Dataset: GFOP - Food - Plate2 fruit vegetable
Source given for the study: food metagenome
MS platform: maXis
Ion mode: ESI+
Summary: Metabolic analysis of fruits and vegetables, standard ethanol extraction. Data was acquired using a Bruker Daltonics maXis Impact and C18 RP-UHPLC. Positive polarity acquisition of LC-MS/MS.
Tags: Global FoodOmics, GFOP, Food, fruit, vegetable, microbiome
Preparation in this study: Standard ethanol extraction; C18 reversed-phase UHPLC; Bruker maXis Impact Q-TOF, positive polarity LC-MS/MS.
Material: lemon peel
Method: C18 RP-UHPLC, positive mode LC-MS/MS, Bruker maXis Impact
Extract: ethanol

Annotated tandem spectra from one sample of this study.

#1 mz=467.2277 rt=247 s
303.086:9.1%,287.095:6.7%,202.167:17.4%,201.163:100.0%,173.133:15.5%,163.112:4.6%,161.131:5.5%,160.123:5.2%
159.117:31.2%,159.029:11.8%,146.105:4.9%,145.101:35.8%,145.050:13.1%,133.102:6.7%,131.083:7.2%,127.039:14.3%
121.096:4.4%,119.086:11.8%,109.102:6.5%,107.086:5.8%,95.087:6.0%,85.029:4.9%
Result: The ion is C24H35O9+. Likely class: Prenol lipids. Estimated probability 0.93.
Peak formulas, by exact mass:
107.086 C8H11+
119.086 C9H11+
127.039 C6H7O3+
145.050 C6H9O4+
145.101 C11H13+
159.029 C6H7O5+
159.117 C12H15+
163.112 C11H15O+
173.133 C13H17+
201.163 C15H21+

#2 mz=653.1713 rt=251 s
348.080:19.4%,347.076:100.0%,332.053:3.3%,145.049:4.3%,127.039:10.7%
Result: The ion is C29H33O17+. Estimated probability 1.00.
Peak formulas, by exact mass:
127.039 C6H7O3+
145.049 C6H9O4+
347.076 C17H15O8+

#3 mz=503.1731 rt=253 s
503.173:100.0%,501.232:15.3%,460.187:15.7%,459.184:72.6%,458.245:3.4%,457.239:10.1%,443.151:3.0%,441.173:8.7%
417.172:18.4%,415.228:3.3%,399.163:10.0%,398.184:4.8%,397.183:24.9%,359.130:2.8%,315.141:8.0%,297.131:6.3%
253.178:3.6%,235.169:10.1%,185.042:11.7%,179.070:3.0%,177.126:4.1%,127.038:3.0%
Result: C20H32NaO13+; most likely C20H32O13 as [M+Na]+. No structure assigned. Estimated probability 0.92.
Peak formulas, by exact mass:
127.038 C6H7O3+
179.070 C10H11O3+
185.042 C6H10NaO5+
235.169 C15H23O2+
297.131 C13H22NaO6+
315.141 C13H24NaO7+ (loss of C7H8O6)
397.183 C18H30NaO8+ (loss of C2H2O5)
417.172 C17H30NaO10+ (loss of C3H2O3)
441.173 C19H30NaO10+ (loss of CH2O3)
443.151 C18H28NaO11+ (loss of C2H4O2)
459.184 C19H32NaO11+ (loss of CO2)
503.173 precursor

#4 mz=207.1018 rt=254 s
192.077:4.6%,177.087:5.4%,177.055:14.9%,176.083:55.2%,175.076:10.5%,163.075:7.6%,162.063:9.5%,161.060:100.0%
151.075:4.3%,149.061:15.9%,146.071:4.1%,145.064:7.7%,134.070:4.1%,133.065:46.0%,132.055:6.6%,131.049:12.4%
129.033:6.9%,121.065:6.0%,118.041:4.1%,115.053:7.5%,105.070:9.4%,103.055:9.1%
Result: The ion is C12H15O3+. Estimated probability 1.00.
Peak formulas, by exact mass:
103.055 C8H7+ (loss of C4H8O3)
105.070 C8H9+ (loss of C4H6O3)
121.065 C8H9O+ (loss of C4H6O2)
129.033 C9H5O+ (loss of C3H10O2)
131.049 C9H7O+ (loss of C3H8O2)
133.065 C9H9O+ (loss of C3H6O2)
145.064 C10H9O+ (loss of C2H6O2)
151.075 C9H11O2+ (loss of C3H4O)
161.060 C10H9O2+ (loss of C2H6O)
163.075 C10H11O2+ (loss of C2H4O)
175.076 C11H11O2+ (loss of CH4O)
176.083 C11H12O2+•
177.055 C10H9O3+ (loss of C2H6)

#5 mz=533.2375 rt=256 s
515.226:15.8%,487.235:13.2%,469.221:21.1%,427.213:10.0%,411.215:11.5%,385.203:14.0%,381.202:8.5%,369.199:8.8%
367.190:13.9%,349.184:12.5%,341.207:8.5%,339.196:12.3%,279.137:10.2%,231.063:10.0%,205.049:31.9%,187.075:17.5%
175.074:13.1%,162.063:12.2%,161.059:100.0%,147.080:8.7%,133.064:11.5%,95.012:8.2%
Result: C28H37O10+; most likely C28H36O10 as [M+H]+. No structure assigned. Estimated probability 0.96.
Peak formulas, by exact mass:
133.064 C9H9O+
147.080 C10H11O+
161.059 C10H9O2+
175.074 C11H11O2+
187.075 C12H11O2+
205.049 C11H9O4+
339.196 C22H27O3+ (loss of C6H10O7)
367.190 C23H27O4+ (loss of C5H10O6)
411.215 C25H31O5+ (loss of C3H6O5)
469.221 C27H33O7+ (loss of CH2O2 + H2O)
515.226 C28H35O9+ (loss of H2O)
Candidates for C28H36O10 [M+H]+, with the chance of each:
0.41 Nomilinic acid, CC(=O)OC(CC(=O)O)C1(C)C(C(C)(C)O)CC(=O)C2(C)C1CCC1(C)C(c3ccoc3)OC(=O)C3OC312
0.03 CC(=O)OC1CC(=O)OCC12C(C(C)(C)O)CC(O)C1(C)C2CCC2(C)C(c3ccoc3)OC(=O)C3OC321
0.03 CC(=O)OC1CC2C(C)(C)OC(=O)CC(O)C2(C)C2C(O)CC3(C)C(c4ccoc4)OC(=O)C4OC43C12C
0.03 CC(=O)OC1CC(=O)OC(C)(C)C2C(O)C(O)C3(C)C(CCC4(C)C(c5ccoc5)OC(=O)C5OC543)C12C (in silico)
0.03 CC(=O)OC(C)(C)C1C(=O)CC2(C)C(CCC3(C)C(c4ccoc4)OC(=O)C4OC432)C1(C)C(O)CC(=O)O
0.47 other

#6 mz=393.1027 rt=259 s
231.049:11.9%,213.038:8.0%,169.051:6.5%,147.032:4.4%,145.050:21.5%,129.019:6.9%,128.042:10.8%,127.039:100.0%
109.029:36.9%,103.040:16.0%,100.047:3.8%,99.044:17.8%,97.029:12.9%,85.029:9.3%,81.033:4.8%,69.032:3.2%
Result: The ion is C15H21O12+. Estimated probability 0.98.
Peak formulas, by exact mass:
81.033 C5H5O+
85.029 C4H5O2+
97.029 C5H5O2+
99.044 C5H7O2+
109.029 C6H5O2+
127.039 C6H7O3+
145.050 C6H9O4+
231.049 C9H11O7+ (loss of C6H10O5)

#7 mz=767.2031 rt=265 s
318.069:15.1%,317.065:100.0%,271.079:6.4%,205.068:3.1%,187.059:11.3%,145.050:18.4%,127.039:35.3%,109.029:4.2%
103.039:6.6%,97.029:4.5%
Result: The ion is C34H39O20+. Estimated probability 0.98.
Peak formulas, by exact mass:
97.029 C5H5O2+
103.039 C4H7O3+
109.029 C6H5O2+
127.039 C6H7O3+
145.050 C6H9O4+
187.059 C8H11O5+
317.065 C16H13O7+

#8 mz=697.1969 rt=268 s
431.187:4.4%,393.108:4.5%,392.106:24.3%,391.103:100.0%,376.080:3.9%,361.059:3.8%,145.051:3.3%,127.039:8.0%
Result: C31H37O18+; most likely C31H36O18 as [M+H]+. No structure assigned. Estimated probability 0.94.
Peak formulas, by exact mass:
127.039 C6H7O3+
391.103 C19H19O9+
Candidates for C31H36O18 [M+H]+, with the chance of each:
0.26 COc1cc(-c2oc3c(OC)c(O)c(OC)c(OC)c3c(=O)c2OC2OC(COC(=O)CC(C)(O)CC(=O)O)C(O)C(O)C2O)ccc1O
0.74 other

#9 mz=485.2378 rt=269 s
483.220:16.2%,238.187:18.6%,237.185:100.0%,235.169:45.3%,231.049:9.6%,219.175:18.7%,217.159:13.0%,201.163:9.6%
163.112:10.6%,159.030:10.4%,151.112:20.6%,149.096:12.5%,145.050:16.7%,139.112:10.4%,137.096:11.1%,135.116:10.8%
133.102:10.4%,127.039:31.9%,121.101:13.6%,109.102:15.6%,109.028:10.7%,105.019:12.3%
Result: C24H37O10+; most likely C24H36O10 as [M+H]+. No structure assigned. Likely class: Prenol lipids. Estimated probability 0.95.
Peak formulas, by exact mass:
105.019 C3H5O4+
109.028 C6H5O2+
109.102 C8H13+
121.101 C9H13+
127.039 C6H7O3+
133.102 C10H13+
135.116 C10H15+
137.096 C9H13O+
139.112 C9H15O+
145.050 C6H9O4+
149.096 C10H13O+
151.112 C10H15O+
163.112 C11H15O+
201.163 C15H21+
217.159 C15H21O+
219.175 C15H23O+
231.049 C9H11O7+
235.169 C15H23O2+
237.185 C15H25O2+

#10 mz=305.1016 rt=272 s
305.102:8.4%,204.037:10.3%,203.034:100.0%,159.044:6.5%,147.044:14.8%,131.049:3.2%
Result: C16H16O6, seen as [M+H]+. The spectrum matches Oxypeucedanin, CC(C)(O)C(O)COc1c2ccoc2cc2oc(=O)ccc12 (MSI level 2). (Phenylpropanoids and polyketides / Coumarins and derivatives).
Peak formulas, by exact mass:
131.049 C9H7O+ (loss of C7H10O5)
147.044 C9H7O2+ (loss of C7H10O4)
159.044 C10H7O2+ (loss of C6H10O4)
203.034 C11H7O4+ (*Oc1c2ccoc2cc2oc(=O)ccc12)
305.102 precursor

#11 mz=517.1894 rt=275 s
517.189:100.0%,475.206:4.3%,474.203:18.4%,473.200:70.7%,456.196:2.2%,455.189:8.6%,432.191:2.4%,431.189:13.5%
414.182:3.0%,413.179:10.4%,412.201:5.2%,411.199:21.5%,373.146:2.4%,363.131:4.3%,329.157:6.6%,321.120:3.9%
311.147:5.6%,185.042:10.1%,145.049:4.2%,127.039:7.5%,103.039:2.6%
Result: C21H34NaO13+; most likely C21H34O13 as [M+Na]+. No structure assigned. Estimated probability 0.96.
Peak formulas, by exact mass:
127.039 C6H7O3+
145.049 C6H9O4+
185.042 C6H10NaO5+
311.147 C14H24NaO6+
329.157 C14H26NaO7+ (loss of C7H8O6)
411.199 C19H32NaO8+ (loss of C2H2O5)
431.189 C18H32NaO10+ (loss of C3H2O3)
455.189 C20H32NaO10+ (loss of CH2O3)
473.200 C20H34NaO11+ (loss of CO2)
517.189 precursor

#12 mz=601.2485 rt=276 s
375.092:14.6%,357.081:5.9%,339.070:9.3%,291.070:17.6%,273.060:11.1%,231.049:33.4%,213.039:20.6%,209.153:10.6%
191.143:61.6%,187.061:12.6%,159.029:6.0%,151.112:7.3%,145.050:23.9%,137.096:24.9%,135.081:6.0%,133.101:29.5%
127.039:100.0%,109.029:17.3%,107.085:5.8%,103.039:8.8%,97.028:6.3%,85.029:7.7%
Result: C28H41O14+; most likely C28H40O14 as [M+H]+. No structure assigned. Estimated probability 0.95.
Peak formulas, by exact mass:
85.029 C4H5O2+
97.028 C5H5O2+
103.039 C4H7O3+
107.085 C8H11+
109.029 C6H5O2+
127.039 C6H7O3+
133.101 C10H13+
135.081 C9H11O+
137.096 C9H13O+
145.050 C6H9O4+
151.112 C10H15O+
159.029 C6H7O5+
191.143 C13H19O+
209.153 C13H21O2+
213.039 C9H9O6+
231.049 C9H11O7+
273.060 C11H13O8+
291.070 C11H15O9+
339.070 C15H15O9+
357.081 C15H17O10+
375.092 C15H19O11+
Candidates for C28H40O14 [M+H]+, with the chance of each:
0.19 CC1=CC(=O)CC(C)(C)C1C=CC(C)OC1OC(COC(=O)CC(=O)O)C(O)C(OC(=O)CC(C)(O)CC(=O)O)C1O (in silico)
0.81 other

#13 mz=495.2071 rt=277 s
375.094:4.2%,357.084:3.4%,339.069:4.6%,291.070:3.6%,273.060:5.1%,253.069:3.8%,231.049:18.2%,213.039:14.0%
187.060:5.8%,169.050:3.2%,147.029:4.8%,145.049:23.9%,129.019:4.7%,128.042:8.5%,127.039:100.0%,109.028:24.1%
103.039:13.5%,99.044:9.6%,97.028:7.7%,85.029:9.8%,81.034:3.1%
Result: C21H35O13+; most likely C21H34O13 as [M+H]+. No structure assigned. Estimated probability 0.98.
Peak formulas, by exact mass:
85.029 C4H5O2+
97.028 C5H5O2+
99.044 C5H7O2+
103.039 C4H7O3+
109.028 C6H5O2+
127.039 C6H7O3+
129.019 C5H5O4+
145.049 C6H9O4+
147.029 C5H7O5+
187.060 C8H11O5+
213.039 C9H9O6+
231.049 C9H11O7+
273.060 C11H13O8+

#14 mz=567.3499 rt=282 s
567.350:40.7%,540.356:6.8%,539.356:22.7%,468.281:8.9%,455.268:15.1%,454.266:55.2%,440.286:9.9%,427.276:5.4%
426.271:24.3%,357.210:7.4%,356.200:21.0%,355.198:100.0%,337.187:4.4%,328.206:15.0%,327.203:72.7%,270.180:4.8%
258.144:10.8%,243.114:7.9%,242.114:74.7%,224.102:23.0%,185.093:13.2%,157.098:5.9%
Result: C27H47N6O7+; most likely C27H46N6O7 as [M+H]+. No structure assigned. Estimated probability 1.00.
Peak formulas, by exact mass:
157.098 C7H13N2O2+
185.093 C8H13N2O3+
224.102 C10H14N3O3+
242.114 C10H16N3O4+
258.144 C11H20N3O4+
270.180 C13H24N3O3+
327.203 C15H27N4O4+
337.187 C16H25N4O4+
355.198 C16H27N4O5+
426.271 C20H36N5O5+ (loss of C7H11NO2)
440.286 C21H38N5O5+ (loss of C6H9NO2)
454.266 C21H36N5O6+ (loss of C6H11NO)
468.281 C22H38N5O6+ (loss of C5H9NO)
539.356 C26H47N6O6+ (loss of CO)
567.350 precursor
Candidates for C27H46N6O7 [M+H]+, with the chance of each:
0.09 Cyclo(glycylleucylvalylleucylprolylseryl), CC(C)CC1N=C(O)C(C(C)C)N=C(O)C(CC(C)C)N=C(O)CN=C(O)C(CO)N=C(O)C2CCCN2C1=O
0.06 CCC(C)C1NC(=O)CNC(=O)C(CO)NC(=O)C2CCCN2C(=O)C(C(C)CC)NC(=O)C(C(C)C)NC1=O (in silico)
0.85 other

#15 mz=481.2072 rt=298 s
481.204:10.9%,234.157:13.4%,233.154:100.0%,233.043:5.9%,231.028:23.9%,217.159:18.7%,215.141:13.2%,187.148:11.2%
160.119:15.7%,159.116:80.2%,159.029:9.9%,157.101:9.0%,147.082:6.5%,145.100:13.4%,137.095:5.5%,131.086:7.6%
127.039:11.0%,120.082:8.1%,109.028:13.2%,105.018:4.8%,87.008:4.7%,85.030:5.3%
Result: The ion is C24H33O10+. Estimated probability 0.98.
Peak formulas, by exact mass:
87.008 C3H3O3+
105.018 C3H5O4+
109.028 C6H5O2+
127.039 C6H7O3+
131.086 C10H11+
137.095 C9H13O+
145.100 C11H13+
157.101 C12H13+
159.029 C6H7O5+
159.116 C12H15+
187.148 C14H19+
217.159 C15H21O+
231.028 C12H7O5+
233.154 C15H21O2+
481.204 precursor

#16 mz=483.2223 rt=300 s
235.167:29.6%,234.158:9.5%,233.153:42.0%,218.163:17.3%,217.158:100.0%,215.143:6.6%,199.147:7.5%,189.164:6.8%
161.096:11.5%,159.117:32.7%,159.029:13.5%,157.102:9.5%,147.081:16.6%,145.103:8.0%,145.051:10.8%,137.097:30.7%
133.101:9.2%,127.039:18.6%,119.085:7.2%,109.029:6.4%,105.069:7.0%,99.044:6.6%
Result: The ion is C24H35O10+. Likely class: Prenol lipids. Estimated probability 0.99.
Peak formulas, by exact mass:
99.044 C5H7O2+
105.069 C8H9+
109.029 C6H5O2+
119.085 C9H11+
127.039 C6H7O3+
133.101 C10H13+
147.081 C10H11O+
159.029 C6H7O5+
159.117 C12H15+
161.096 C11H13O+
189.164 C14H21+
199.147 C15H19+
215.143 C15H19O+
217.158 C15H21O+
233.153 C15H21O2+

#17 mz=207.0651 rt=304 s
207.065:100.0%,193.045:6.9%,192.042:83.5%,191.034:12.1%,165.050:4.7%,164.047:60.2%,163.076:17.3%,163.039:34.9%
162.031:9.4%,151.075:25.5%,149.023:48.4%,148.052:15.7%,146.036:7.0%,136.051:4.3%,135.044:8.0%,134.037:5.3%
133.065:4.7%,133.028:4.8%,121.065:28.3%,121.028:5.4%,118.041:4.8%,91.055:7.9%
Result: [M+H]+ of Citropten (C11H10O4); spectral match. o1c(=O)ccc2c(OC)cc(OC)cc12. (Phenylpropanoids and polyketides / Coumarins and derivatives).
Peak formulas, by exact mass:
121.028 C7H5O2+ (loss of C4H6O2)
121.065 C8H9O+ (loss of C3H2O3)
133.028 C8H5O2+ (loss of C3H6O2)
133.065 C9H9O+ (loss of C2H2O3)
135.044 C8H7O2+ (loss of C3H4O2)
148.052 C9H8O2+•
149.023 C8H5O3+ (loss of C3H6O)
151.075 C9H11O2+ (loss of C2O2)
162.031 C9H6O3+•
163.039 C9H7O3+ (loss of C2H4O)
163.076 C10H11O2+ (loss of CO2)
164.047 C9H8O3+•
191.034 C10H7O4+ (loss of CH4)
192.042 C10H8O4+•
207.065 precursor

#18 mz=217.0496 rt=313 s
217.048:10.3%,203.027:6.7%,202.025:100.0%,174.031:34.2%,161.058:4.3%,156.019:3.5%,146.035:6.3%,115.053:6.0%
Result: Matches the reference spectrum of Bergapten. Formula C12H8O4, ion [M+H]+, structure COc1c2ccoc2cc2oc(=O)ccc12. Could also be Isobergaptene (COc1cc2occc2c2oc(=O)ccc12).
Peak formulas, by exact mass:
174.031 C10H6O3+•
202.025 C11H6O4+•
217.048 precursor

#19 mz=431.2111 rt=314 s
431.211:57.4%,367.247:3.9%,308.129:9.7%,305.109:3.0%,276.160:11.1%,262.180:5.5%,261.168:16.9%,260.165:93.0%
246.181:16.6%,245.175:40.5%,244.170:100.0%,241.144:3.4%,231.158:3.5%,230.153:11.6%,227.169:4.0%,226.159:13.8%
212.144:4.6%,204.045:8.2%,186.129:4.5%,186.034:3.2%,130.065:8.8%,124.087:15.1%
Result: C22H31N4O3S+; most likely C22H30N4O3S as [M+H]+. No structure assigned. Estimated probability 0.93.
Peak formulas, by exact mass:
124.087 C6H10N3+
130.065 C9H8N+
212.144 C15H18N+
226.159 C16H20N+
244.170 C16H22NO+ (loss of C6H9N3O2S)
260.165 C16H22NO2+ (loss of C6H9N3OS)
262.180 C16H24NO2+ (loss of C6H7N3OS)
276.160 C16H22NO3+ (loss of C6H9N3S)
308.129 C19H18NO3+ (loss of C3H13N3S)
431.211 precursor

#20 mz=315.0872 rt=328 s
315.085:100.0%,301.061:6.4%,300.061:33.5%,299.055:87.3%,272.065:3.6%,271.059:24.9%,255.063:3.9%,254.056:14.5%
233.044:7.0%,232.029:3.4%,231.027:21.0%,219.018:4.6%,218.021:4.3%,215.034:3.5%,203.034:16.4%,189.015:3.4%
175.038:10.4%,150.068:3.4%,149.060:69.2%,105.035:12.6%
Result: C17H15O6+; most likely C17H14O6 as [M+H]+. No structure assigned. Likely class: Flavonoids. Estimated probability 0.96.
Peak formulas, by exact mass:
149.060 C9H9O2+ (loss of C8H6O4)
203.034 C11H7O4+ (loss of C6H8O2)
233.044 C12H9O5+ (loss of C5H6O)
271.059 C15H11O5+ (loss of C2H4O)
299.055 C16H11O6+ (loss of CH4)
315.085 precursor
